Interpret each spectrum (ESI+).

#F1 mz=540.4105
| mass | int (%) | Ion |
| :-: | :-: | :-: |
| 81.0705 | 9 | C6H9+ |
| 97.0652 | 5 | C6H9O+ |
| 99.0809 | 38 | C6H11O+ |
| 101.0965 | 11 | C6H13O+ |
| 115.0756 | 31 | C6H11O2+ |
| 117.0913 | 15 | C6H13O2+ |
| 139.0155 | 4 |  |
| 157.1223 | 100 | C9H17O2+ |
| 158.1256 | 11 |  |
| 175.1328 | 7 | C9H19O3+ |
| 215.1641 | 10 | C12H23O3+ |
Call: C27H58NO9+; most likely C27H54O9 as [M+NH4]+. No structure assigned. (p = 0.97). RT = 306 s.
Possible structures for C27H54O9 [M+NH4]+ (probability): C=CCOCC(C)OCC(C)OCC(C)OCC(C)OCC(C)OCC(C)OCC(C)OCC(C)O (in silico), p=20% | none of these, p=80%

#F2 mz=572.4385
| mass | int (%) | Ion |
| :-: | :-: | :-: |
| 83.0861 | 10 | C6H11+ |
| 85.1017 | 40 | C6H13+ |
| 87.0445 | 7 | C4H7O2+ |
| 89.0602 | 100 | C4H9O2+ |
| 95.0860 | 6 |  |
| 97.1016 | 6 | C7H13+ |
| 109.1015 | 6 |  |
| 117.0912 | 10 | C6H13O2+ |
| 125.0962 | 7 |  |
| 133.0860 | 70 | C6H13O3+ |
| 141.1637 | 6 | C10H21+ |
| 177.1120 | 24 | C8H17O4+ |
| 189.1121 | 5 |  |
| 227.1275 | 8 |  |
| 229.2162 | 6 | C14H29O2+ |
| 273.2421 | 6 | C16H33O3+ |
| 313.2733 | 19 |  |
| 555.4102 | 10 | C28H59O10+ loss of NH3 |
Call: Level 3: related to the [M+NH4]+ ion of Polidocanol, CCCCCCCCCCCCOCCOCCOCCOCCOCCOCCOCCOCCOCCO, with -C2H4 (-28.0313 Da). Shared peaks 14, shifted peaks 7. Ion C28H62NO10+, neutral C28H58O10. Treat the relationship as a lead only. RT = 308 s

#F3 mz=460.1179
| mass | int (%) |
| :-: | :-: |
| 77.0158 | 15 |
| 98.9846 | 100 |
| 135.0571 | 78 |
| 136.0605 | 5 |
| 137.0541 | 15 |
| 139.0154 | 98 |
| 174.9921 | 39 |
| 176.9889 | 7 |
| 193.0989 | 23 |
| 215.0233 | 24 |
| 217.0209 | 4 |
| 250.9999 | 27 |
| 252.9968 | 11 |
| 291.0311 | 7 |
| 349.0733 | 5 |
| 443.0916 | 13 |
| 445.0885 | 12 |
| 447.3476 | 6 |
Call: No confident match or formula. RT = 309 s

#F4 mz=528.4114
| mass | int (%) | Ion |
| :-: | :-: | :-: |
| 83.0861 | 8 | C6H11+ |
| 85.1017 | 37 | C6H13+ |
| 87.0445 | 6 | C4H7O2+ |
| 89.0602 | 100 | C4H9O2+ |
| 90.0635 | 5 |  |
| 99.1172 | 5 | C7H15+ |
| 117.0912 | 9 | C6H13O2+ |
| 133.0860 | 70 | C6H13O3+ |
| 134.0892 | 5 |  |
| 141.1637 | 6 | C10H21+ |
| 177.1120 | 24 | C8H17O4+ |
| 221.1379 | 5 | C10H21O5+ |
| 229.2160 | 6 | C14H29O2+ |
| 273.2421 | 6 | C16H33O3+ |
| 371.2270 | 9 | C16H35O9+ loss of C10H23N |
| 511.3842 | 15 | C26H55O9+ loss of NH3 |
| 512.3871 | 5 |  |
Call: C26H58NO9+; most likely C26H54O9 as [M+NH4]+. No structure assigned. (p = 0.99). RT = 309 s.
Possible structures for C26H54O9 [M+NH4]+ (probability): CCCCCCCCCCOCCOCCOCCOCCOCCOCCOCCOCCO, p=46% | CC(C)CCCCCCCOCCOCCOCCOCCOCCOCCOCCOCCO, p=5% | none of these, p=49%

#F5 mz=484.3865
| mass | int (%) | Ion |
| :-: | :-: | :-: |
| 83.0861 | 8 | C6H11+ |
| 85.1017 | 38 | C6H13+ |
| 87.0446 | 5 | C4H7O2+ |
| 89.0602 | 100 | C4H9O2+ |
| 90.0635 | 5 |  |
| 98.9846 | 4 |  |
| 99.1172 | 5 | C7H15+ |
| 117.0912 | 8 | C6H13O2+ |
| 133.0860 | 72 | C6H13O3+ |
| 134.0893 | 5 |  |
| 141.1637 | 6 | C10H21+ |
| 177.1120 | 23 | C8H17O4+ |
| 229.2160 | 6 | C14H29O2+ |
| 273.2422 | 7 |  |
| 327.2010 | 14 | C14H31O8+ loss of C10H23N |
| 467.3590 | 21 | C24H51O8+ loss of NH3 |
| 468.3621 | 7 |  |
Call: C24H54NO8+; most likely C24H50O8 as [M+NH4]+. No structure assigned. (p = 0.99). RT = 309 s.
Possible structures for C24H50O8 [M+NH4]+ (probability): CCCCCCCCCCOCCOCCOCCOCCOCCOCCOCCO, p=50% | none of these, p=50%

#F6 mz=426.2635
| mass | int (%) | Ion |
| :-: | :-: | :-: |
| 89.0602 | 5 |  |
| 175.1117 | 100 | C12H15O+ |
| 176.1150 | 14 |  |
| 193.1223 | 12 | C12H17O2+ |
| 215.1041 | 7 |  |
| 232.1329 | 4 | C14H18NO2+ loss of C12H18O2 |
| 234.1487 | 47 | C14H20NO2+ loss of C12H16O2 |
| 235.1519 | 9 |  |
| 337.2161 | 5 | C23H29O2+ loss of C3H7NO2 |
| 349.2158 | 9 | C24H29O2+ loss of C2H7NO2 |
| 408.2539 | 8 | C26H34NO3+ loss of H2O |
| 426.2667 | 4 | C26H36NO4+ precursor |
Call: C26H36NO4+ fits the precursor and fragments; [M+H]+ of C26H35NO4. Structure not assigned. RT = 313 s

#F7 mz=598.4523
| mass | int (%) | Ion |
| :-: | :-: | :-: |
| 81.0705 | 11 | C6H9+ |
| 97.0652 | 6 | C6H9O+ |
| 99.0808 | 42 | C6H11O+ |
| 101.0965 | 11 | C6H13O+ |
| 115.0756 | 34 | C6H11O2+ |
| 117.0912 | 16 | C6H13O2+ |
| 139.0154 | 9 |  |
| 157.1223 | 100 | C9H17O2+ |
| 158.1257 | 12 |  |
| 175.1328 | 7 | C9H19O3+ |
| 215.1641 | 12 | C12H23O3+ |
Call: C30H64NO10+; most likely C30H60O10 as [M+NH4]+. No structure assigned. Likely class: Organooxygen compounds. (p = 0.90). RT = 313 s.
Possible structures for C30H60O10 [M+NH4]+ (probability): C=CCOCC(C)OCC(C)OCC(C)OCC(C)OCC(C)OCC(C)OCC(C)OCC(C)OCC(C)O (in silico), p=16% | C=CCOC(C)COC(C)COC(C)COC(C)COC(C)COC(C)COC(C)COC(C)COC(C)CO (in silico), p=4% | 1,5,9,13,17,21,25,29,33,37-decaoxacyclotetracontane, C1COCCCOCCCOCCCOCCCOCCCOCCCOCCCOCCCOCCCOC1, p=3% | none of these, p=77%

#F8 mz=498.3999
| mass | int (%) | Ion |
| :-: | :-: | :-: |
| 101.0965 | 10 | C6H13O+ |
| 115.1120 | 60 | C7H15O+ |
| 116.1153 | 5 |  |
| 117.0912 | 38 | C6H13O2+ |
| 173.1535 | 100 | C10H21O2+ |
| 174.1569 | 12 |  |
| 175.1328 | 9 | C9H19O3+ |
| 231.1953 | 11 | C13H27O3+ |
| 481.3730 | 6 | C25H53O8+ loss of NH3 |
Call: C25H56NO8+; most likely C25H52O8 as [M+NH4]+. No structure assigned. (p = 0.98). RT = 315 s.
Possible structures for C25H52O8 [M+NH4]+ (probability): CCCCOCC(C)OCC(C)OCC(C)OCC(C)OCC(C)OCC(C)OCC(C)O, p=30% | CC(C)COC(C)COC(C)COC(C)COC(C)COC(C)COC(C)COC(C)CO, p=8% | CCC(C)OCC(C)OCC(C)OCC(C)OCC(C)OCC(C)OCC(C)OCC(C)O, p=6% | CCCCOC(C)COC(C)COC(C)COC(C)COC(C)COC(C)COC(C)CO, p=6% | none of these, p=50%

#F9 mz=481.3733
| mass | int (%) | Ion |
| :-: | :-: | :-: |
| 89.0602 | 7 | C4H9O2+ |
| 97.1016 | 6 | C7H13+ |
| 99.0809 | 4 | C6H11O+ |
| 101.0964 | 14 | C6H13O+ |
| 115.0758 | 5 | C6H11O2+ |
| 115.1120 | 84 | C7H15O+ |
| 116.1153 | 7 |  |
| 117.0913 | 67 | C6H13O2+ |
| 118.0946 | 4 |  |
| 173.1536 | 100 | C10H21O2+ |
| 174.1569 | 13 |  |
| 175.1329 | 8 | C9H19O3+ |
| 231.1954 | 5 | C13H27O3+ |
| 447.3477 | 6 |  |
Call: C25H53O8+; most likely C25H52O8 as [M+H]+. No structure assigned. (p = 0.97). RT = 315 s.
Possible structures for C25H52O8 [M+H]+ (probability): CCCCOCC(C)OCC(C)OCC(C)OCC(C)OCC(C)OCC(C)OCC(C)O, p=15% | CC(C)COC(C)COC(C)COC(C)COC(C)COC(C)COC(C)COC(C)CO, p=15% | CCCCOC(C)COC(C)COC(C)COC(C)COC(C)COC(C)COC(C)CO, p=6% | CCC(C)OCC(C)OCC(C)OCC(C)OCC(C)OCC(C)OCC(C)OCC(C)O, p=4% | none of these, p=60%

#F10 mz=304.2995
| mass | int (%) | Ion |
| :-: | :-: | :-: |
| 91.0547 | 52 | C7H7+ |
| 92.0580 | 4 |  |
| 95.0860 | 2 | C7H11+ |
| 212.2372 | 27 | C14H30N+ loss of C7H8 |
| 213.2406 | 5 |  |
| 304.2996 | 100 | C21H38N+ precursor |
Call: [M]+ of C21H38N: Benzododecinium, CCCCCCCCCCCC[N+](C)(C)Cc1ccccc1, or an isomer much like it. Likely class: Benzene and substituted derivatives. (p = 0.93). RT = 316 s.
Possible structures for C21H38N [M]+ (probability): Benzododecinium, CCCCCCCCCCCC[N+](C)(C)Cc1ccccc1, p=93% | none of these, p=7%

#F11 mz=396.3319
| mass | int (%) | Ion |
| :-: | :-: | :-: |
| 81.0704 | 6 | C6H9+ |
| 83.0861 | 5 | C6H11+ |
| 85.1017 | 23 | C6H13+ |
| 89.0602 | 100 | C4H9O2+ |
| 95.0860 | 6 | C7H11+ |
| 97.0653 | 8 | C6H9O+ |
| 97.1016 | 5 | C7H13+ |
| 107.0859 | 5 | C8H11+ |
| 109.1014 | 6 | C8H13+ |
| 125.0599 | 6 | C7H9O2+ |
| 133.0860 | 55 | C6H13O3+ |
| 143.0703 | 5 | C7H11O3+ |
| 151.0965 | 5 | C6H15O4+ |
| 177.1122 | 12 | C8H17O4+ |
| 229.2162 | 6 |  |
| 239.1487 | 26 | C10H23O6+ loss of C10H23N |
| 379.3055 | 29 | C20H43O6+ loss of NH3 |
| 380.3091 | 9 |  |
Call: C20H46NO6+; most likely C20H42O6 as [M+NH4]+. No structure assigned. Likely class: Organooxygen compounds. (p = 0.94). RT = 316 s.
Possible structures for C20H42O6 [M+NH4]+ (probability): 2-[2-[2-[2-(2-decoxyethoxy)ethoxy]ethoxy]ethoxy]ethanol, CCCCCCCCCCOCCOCCOCCOCCOCCO, p=52% | CCCCC(C)CCCCOCCOCCOCCOCCOCCO, p=6% | CCCCCCC(C)CCOCCOCCOCCOCCOCCO, p=5% | CC(C)CCCCCCCOCCOCCOCCOCCOCCO, p=4% | CCCCCC(C)CCCOCCOCCOCCOCCOCCO, p=4% | none of these, p=29%

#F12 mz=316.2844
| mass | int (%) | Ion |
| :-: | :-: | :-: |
| 88.0762 | 50 | C4H10NO+ |
| 95.0860 | 4 | C7H11+ |
| 101.0602 | 4 | C5H9O2+ |
| 106.0867 | 100 | C4H12NO2+ |
| 107.0905 | 5 |  |
| 111.0444 | 6 | C6H7O2+ |
| 116.0709 | 4 | C5H10NO2+ |
| 129.0548 | 5 | C6H9O3+ loss of C12H29N |
| 149.0597 | 14 |  |
| 150.0631 | 13 |  |
| 187.0966 | 5 |  |
| 243.2107 | 6 |  |
| 255.2316 | 16 | C16H31O2+ loss of C2H7NO |
| 271.2054 | 19 |  |
| 272.2091 | 4 |  |
| 299.2249 | 7 |  |
| 316.2842 | 15 | C18H38NO3+ precursor |
Call: C18H38NO3+; most likely C18H37NO3 as [M+H]+. No structure assigned. (p = 0.92). RT = 317 s

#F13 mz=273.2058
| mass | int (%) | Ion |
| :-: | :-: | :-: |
| 83.0497 | 16 | C5H7O+ loss of C10H22O3 |
| 85.1017 | 41 | C6H13+ loss of C9H16O4 |
| 89.0602 | 10 |  |
| 101.0601 | 100 | C5H9O2+ loss of C10H20O2 |
| 102.0635 | 6 |  |
| 107.0706 | 6 | C4H11O3+ loss of C11H18O |
| 111.0444 | 92 | C6H7O2+ loss of C9H22O2 |
| 112.0476 | 7 |  |
| 129.0547 | 97 | C6H9O3+ loss of C9H20O |
| 130.0579 | 8 |  |
| 147.0651 | 73 | C6H11O4+ loss of C9H18 |
| 148.0685 | 5 |  |
| 255.1952 | 7 | C15H27O3+ loss of H2O |
Call: C15H29O4+; most likely C15H28O4 as [M+H]+. No structure assigned. (p = 0.97). RT = 318 s

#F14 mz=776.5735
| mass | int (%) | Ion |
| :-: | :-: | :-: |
| 85.1017 | 16 | C6H13+ |
| 87.0446 | 12 | C4H7O2+ |
| 89.0602 | 100 | C4H9O2+ |
| 90.0635 | 5 |  |
| 117.0913 | 10 | C6H13O2+ |
| 133.0860 | 54 | C6H13O3+ |
| 177.1121 | 17 | C8H17O4+ |
| 257.2473 | 6 | C16H33O2+ |
Call: C38H82NO14+; most likely C38H78O14 as [M+NH4]+. No structure assigned. (p = 0.91). RT = 328 s.
Possible structures for C38H78O14 [M+NH4]+ (probability): CCCCCCCCCCCCOCCOCCOCCOCCOCCOCCOCCOCCOCCOCCOCCOCCOCCO, p=30% | none of these, p=70%

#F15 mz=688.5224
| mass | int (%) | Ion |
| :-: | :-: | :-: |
| 85.1017 | 16 | C6H13+ |
| 87.0446 | 10 | C4H7O2+ |
| 89.0602 | 100 | C4H9O2+ |
| 90.0634 | 5 |  |
| 97.1016 | 5 | C7H13+ |
| 117.0912 | 9 | C6H13O2+ |
| 133.0859 | 55 | C6H13O3+ |
| 177.1120 | 18 | C8H17O4+ |
| 257.2472 | 5 | C16H33O2+ |
Call: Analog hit: Polidocanol | CCCCCCCCCCCCOCCOCCOCCOCCOCCOCCOCCOCCOCCO | [M+NH4]+ | delta +88.0524 | +C4H8O2. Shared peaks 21, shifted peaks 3. Formula C34H70O12, [M+NH4]+. Treat the relationship as a lead only. RT = 328 s

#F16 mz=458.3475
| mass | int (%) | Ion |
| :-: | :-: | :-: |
| 81.0704 | 8 | C6H9+ |
| 85.1017 | 22 | C6H13+ |
| 89.0602 | 100 |  |
| 93.0703 | 11 | C7H9+ |
| 95.0860 | 9 | C7H11+ |
| 109.1015 | 7 | C8H13+ |
| 121.0650 | 61 | C8H9O+ |
| 133.0860 | 73 |  |
| 147.0805 | 9 | C10H11O+ |
| 165.0909 | 42 | C10H13O2+ |
| 177.1122 | 14 |  |
| 209.1170 | 19 | C12H17O3+ |
| 247.2058 | 13 | C17H27O+ |
| 291.2317 | 17 |  |
| 315.1799 | 80 | C16H27O6+ loss of C9H21N |
| 316.1833 | 18 |  |
| 441.3216 | 24 | C25H45O6+ loss of NH3 |
| 442.3263 | 9 |  |
Call: Composition C25H48NO6+; not identified further. (p = 1.00). RT = 329 s

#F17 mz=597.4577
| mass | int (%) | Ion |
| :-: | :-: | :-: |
| 85.1017 | 21 | C6H13+ |
| 87.0446 | 8 | C4H7O2+ |
| 89.0602 | 79 | C4H9O2+ |
| 97.1017 | 8 | C7H13+ |
| 99.0808 | 4 | C6H11O+ |
| 101.0965 | 13 | C6H13O+ |
| 115.0758 | 7 | C6H11O2+ |
| 115.1120 | 75 | C7H15O+ |
| 116.1154 | 7 |  |
| 117.0912 | 65 | C6H13O2+ |
| 118.0947 | 5 |  |
| 133.0860 | 51 | C6H13O3+ |
| 173.1536 | 100 | C10H21O2+ |
| 174.1570 | 14 |  |
| 175.1328 | 8 | C9H19O3+ |
| 177.1120 | 13 | C8H17O4+ |
| 231.1954 | 5 | C13H27O3+ |
| 447.3472 | 8 |  |
Call: C31H65O10+; most likely C31H64O10 as [M+H]+. No structure assigned. (p = 0.91). RT = 329 s.
Possible structures for C31H64O10 [M+H]+ (probability): CCCCOCC(C)OCC(C)OCC(C)OCC(C)OCC(C)OCC(C)OCC(C)OCC(C)OCC(C)O, p=18% | CCCCOC(C)COC(C)COC(C)COC(C)COC(C)COC(C)COC(C)COC(C)COC(C)CO, p=11% | none of these, p=71%

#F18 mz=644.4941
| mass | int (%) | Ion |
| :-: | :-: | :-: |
| 85.1017 | 16 | C6H13+ |
| 87.0446 | 8 | C4H7O2+ |
| 89.0602 | 100 | C4H9O2+ |
| 90.0634 | 5 |  |
| 117.0912 | 8 | C6H13O2+ |
| 133.0860 | 56 | C6H13O3+ |
| 177.1120 | 18 | C8H17O4+ |
| 257.2472 | 7 | C16H33O2+ |
| 301.2734 | 4 | C18H37O3+ |
| 627.4677 | 5 | C32H67O11+ loss of NH3 |
Call: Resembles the [M+NH4]+ spectrum of Polidocanol (CCCCCCCCCCCCOCCOCCOCCOCCOCCOCCOCCOCCOCCO, m/z 600.4681); the precursor differs by +C2H4O. 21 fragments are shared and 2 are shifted. So [M+NH4]+ of C32H66O11. The link is tentative. RT = 330 s

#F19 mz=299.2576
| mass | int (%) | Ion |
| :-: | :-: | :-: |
| 81.0705 | 100 | C6H9+ |
| 83.0861 | 87 | C6H11+ |
| 85.1017 | 25 | C6H13+ |
| 95.0860 | 84 | C7H11+ |
| 97.1016 | 94 | C7H13+ |
| 99.0809 | 30 | C6H11O+ |
| 107.0858 | 23 | C8H11+ loss of C10H24O3 |
| 109.1015 | 64 | C8H13+ loss of C10H22O3 |
| 111.1171 | 48 | C8H15+ loss of C10H20O3 |
| 121.1014 | 31 | C9H13+ loss of C9H22O3 |
| 123.1170 | 40 | C9H15+ loss of C9H20O3 |
| 133.1012 | 38 | C10H13+ loss of C8H22O3 |
| 141.1273 | 27 | C9H17O+ loss of C9H18O2 |
| 147.1168 | 26 | C11H15+ loss of C7H20O3 |
| 155.0702 | 34 |  |
| 245.2263 | 36 | C18H29+ loss of 3 H2O |
| 263.2369 | 31 | C18H31O+ loss of 2 H2O |
| 299.2580 | 53 | C18H35O3+ precursor |
Call: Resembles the [M+H]+ spectrum of FA 18:2 (m/z 281.2475); the precursor differs by +H2O. 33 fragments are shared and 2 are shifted. Ion formula C18H35O3+. Probably water added: a hydrated form, or a less dehydrated ion of the same compound; the site is not known. The scaffold is a hypothesis. RT = 331 s

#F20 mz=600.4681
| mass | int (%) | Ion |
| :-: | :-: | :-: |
| 85.1017 | 17 | C6H13+ |
| 87.0446 | 7 | C4H7O2+ |
| 89.0602 | 100 | C4H9O2+ |
| 90.0635 | 5 |  |
| 117.0913 | 8 | C6H13O2+ |
| 133.0860 | 54 | C6H13O3+ |
| 177.1121 | 18 | C8H17O4+ |
| 257.2473 | 7 | C16H33O2+ |
| 583.4413 | 6 | C30H63O10+ loss of NH3 |
Call: C30H66NO10+; most likely C30H62O10 as [M+NH4]+. No structure assigned. (p = 0.97). RT = 331 s.
Possible structures for C30H62O10 [M+NH4]+ (probability): CCCCCCCCCCOCC(C)OCC(C)OCCOCCOCCOCCOCCOCCOCCO, p=51% | Polidocanol, CCCCCCCCCCCCOCCOCCOCCOCCOCCOCCOCCOCCOCCO, p=3% | none of these, p=46%

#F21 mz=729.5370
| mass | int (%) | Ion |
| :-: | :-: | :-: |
| 85.1017 | 21 | C6H13+ |
| 87.0446 | 15 | C4H7O2+ |
| 89.0602 | 100 | C4H9O2+ |
| 90.0635 | 5 |  |
| 97.1016 | 5 | C7H13+ |
| 117.0913 | 10 | C6H13O2+ |
| 133.0860 | 60 | C6H13O3+ |
| 177.1121 | 17 | C8H17O4+ |
Call: C37H77O13+; most likely C37H76O13 as [M+H]+. No structure assigned. (p = 0.94). RT = 332 s.
Possible structures for C37H76O13 [M+H]+ (probability): CCCCCCCCCCCCCOCCOCCOCCOCCOCCOCCOCCOCCOCCOCCOCCOCCO, p=30% | CC(C)CCCCCCCCCCOCCOCCOCCOCCOCCOCCOCCOCCOCCOCCOCCOCCO, p=4% | none of these, p=66%

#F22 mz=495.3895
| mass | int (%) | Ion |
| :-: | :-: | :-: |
| 85.1018 | 17 | C6H13+ |
| 89.0603 | 100 | C4H9O2+ |
| 90.0635 | 5 |  |
| 117.0913 | 5 | C6H13O2+ |
| 133.0860 | 47 | C6H13O3+ |
| 177.1121 | 11 | C8H17O4+ |
Call: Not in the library, but it fragments like Laureth-5 (CCCCCCCCCCCCOCCOCCOCCOCCOCCO) offset by +88.0524 = +C4H8O2. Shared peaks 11, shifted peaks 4. So [M+H]+ of C26H54O8. The link is tentative. RT = 332 s

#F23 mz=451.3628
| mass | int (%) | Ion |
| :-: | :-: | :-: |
| 85.1017 | 17 | C6H13+ |
| 89.0602 | 100 |  |
| 90.0634 | 4 |  |
| 133.0860 | 42 |  |
| 177.1121 | 10 |  |
| 283.1749 | 4 | C12H27O7+ loss of C12H24 |
Call: Composition C24H51O7+; not identified further. (p = 1.00). RT = 332 s

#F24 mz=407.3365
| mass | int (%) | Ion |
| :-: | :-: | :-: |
| 85.1017 | 17 | C6H13+ |
| 89.0602 | 100 |  |
| 90.0635 | 5 |  |
| 133.0860 | 45 |  |
| 177.1121 | 8 |  |
| 239.1488 | 10 | C10H23O6+ loss of C12H24 |
Call: C22H46O6, [M+H]+: Laureth-5 or an isomer (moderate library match). CCCCCCCCCCCCOCCOCCOCCOCCOCCO Chain isomers are possible. RT = 333 s

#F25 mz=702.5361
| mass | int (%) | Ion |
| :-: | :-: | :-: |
| 85.1017 | 21 | C6H13+ |
| 87.0446 | 10 | C4H7O2+ |
| 89.0602 | 100 | C4H9O2+ |
| 90.0635 | 4 |  |
| 117.0913 | 9 | C6H13O2+ |
| 133.0860 | 66 | C6H13O3+ |
| 134.0893 | 4 |  |
| 177.1121 | 23 | C8H17O4+ |
| 183.2106 | 5 | C13H27+ |
| 221.1382 | 5 | C10H21O5+ |
Call: C35H76NO12+; most likely C35H72O12 as [M+NH4]+. No structure assigned. Likely class: Organooxygen compounds. (p = 0.92). RT = 333 s.
Possible structures for C35H72O12 [M+NH4]+ (probability): CCCCCCCCCCCCCOCCOCCOCCOCCOCCOCCOCCOCCOCCOCCOCCO, p=30% | CC(C)CCCCCCCCCCOCCOCCOCCOCCOCCOCCOCCOCCOCCOCCOCCO, p=8% | none of these, p=62%

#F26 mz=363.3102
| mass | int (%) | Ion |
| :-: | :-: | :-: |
| 85.1017 | 16 | C6H13+ |
| 89.0602 | 100 |  |
| 90.0635 | 5 |  |
| 107.0707 | 5 | C4H11O3+ |
| 133.0860 | 35 |  |
| 151.0965 | 5 | C6H15O4+ |
| 177.1121 | 6 |  |
| 195.1227 | 20 | C8H19O5+ loss of C12H24 |
| 363.3103 | 5 | C20H43O5+ precursor |
Call: Composition C20H43O5+; not identified further. (p = 1.00). RT = 333 s

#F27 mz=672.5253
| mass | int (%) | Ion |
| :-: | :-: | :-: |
| 75.0267 | 7 |  |
| 87.0446 | 8 | C4H7O2+ |
| 89.0603 | 45 | C4H9O2+ |
| 93.0371 | 9 |  |
| 95.0164 | 7 |  |
| 101.0965 | 14 | C6H13O+ |
| 115.0758 | 8 | C6H11O2+ |
| 115.1121 | 74 | C7H15O+ |
| 116.1152 | 6 |  |
| 117.0913 | 46 | C6H13O2+ |
| 119.0525 | 14 |  |
| 133.0860 | 24 | C6H13O3+ |
| 147.0472 | 9 |  |
| 163.0784 | 7 |  |
| 173.1537 | 100 | C10H21O2+ |
| 174.1570 | 12 |  |
| 175.1330 | 9 | C9H19O3+ |
| 231.1953 | 11 | C13H27O3+ |
Call: C34H74NO11+; most likely C34H70O11 as [M+NH4]+. No structure assigned. Likely class: Organooxygen compounds. (p = 0.91). RT = 335 s.
Possible structures for C34H70O11 [M+NH4]+ (probability): CCCCOC(C)COC(C)COC(C)COC(C)COC(C)COC(C)COC(C)COC(C)COC(C)COC(C)CO, p=15% | CCCCOCC(C)OCC(C)OCC(C)OCC(C)OCC(C)OCC(C)OCC(C)OCC(C)OCC(C)OCC(C)O (in silico), p=12% | none of these, p=73%

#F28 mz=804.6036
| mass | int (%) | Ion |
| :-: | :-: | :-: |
| 85.1017 | 16 | C6H13+ |
| 87.0446 | 13 | C4H7O2+ |
| 89.0602 | 100 | C4H9O2+ |
| 90.0634 | 5 |  |
| 97.1016 | 5 | C7H13+ |
| 117.0912 | 10 | C6H13O2+ |
| 133.0860 | 51 | C6H13O3+ |
| 177.1120 | 17 | C8H17O4+ |
| 285.2783 | 5 | C18H37O2+ |
Call: C40H86NO14+; most likely C40H82O14 as [M+NH4]+. No structure assigned. (p = 0.93). RT = 343 s.
Possible structures for C40H82O14 [M+NH4]+ (probability): CCCCCCCCCCCCCCOCCOCCOCCOCCOCCOCCOCCOCCOCCOCCOCCOCCOCCO, p=49% | none of these, p=51%

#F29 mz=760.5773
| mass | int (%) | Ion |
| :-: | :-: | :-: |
| 85.1017 | 15 | C6H13+ |
| 87.0446 | 12 | C4H7O2+ |
| 89.0602 | 100 | C4H9O2+ |
| 97.1016 | 5 | C7H13+ |
| 117.0912 | 10 | C6H13O2+ |
| 133.0860 | 55 | C6H13O3+ |
| 177.1120 | 19 | C8H17O4+ |
| 221.1383 | 4 | C10H21O5+ |
| 285.2786 | 5 | C18H37O2+ |
Call: C38H82NO13+; most likely C38H78O13 as [M+NH4]+. No structure assigned. (p = 0.97). RT = 344 s.
Possible structures for C38H78O13 [M+NH4]+ (probability): CCCCCCCCCCCCCCOCCOCCOCCOCCOCCOCCOCCOCCOCCOCCOCCOCCO, p=30% | none of these, p=70%

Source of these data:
Species named by the depositors: Bike
Acquired on: Q Exactive
Study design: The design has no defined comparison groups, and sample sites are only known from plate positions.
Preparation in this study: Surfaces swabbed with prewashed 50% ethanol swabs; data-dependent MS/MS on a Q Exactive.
Extract: 50% ethanol swab
Material: swab of bike, helmet or lock surface
Setting: bike and helmet surfaces
Title: Wide MS Course Human Habitat Group 1
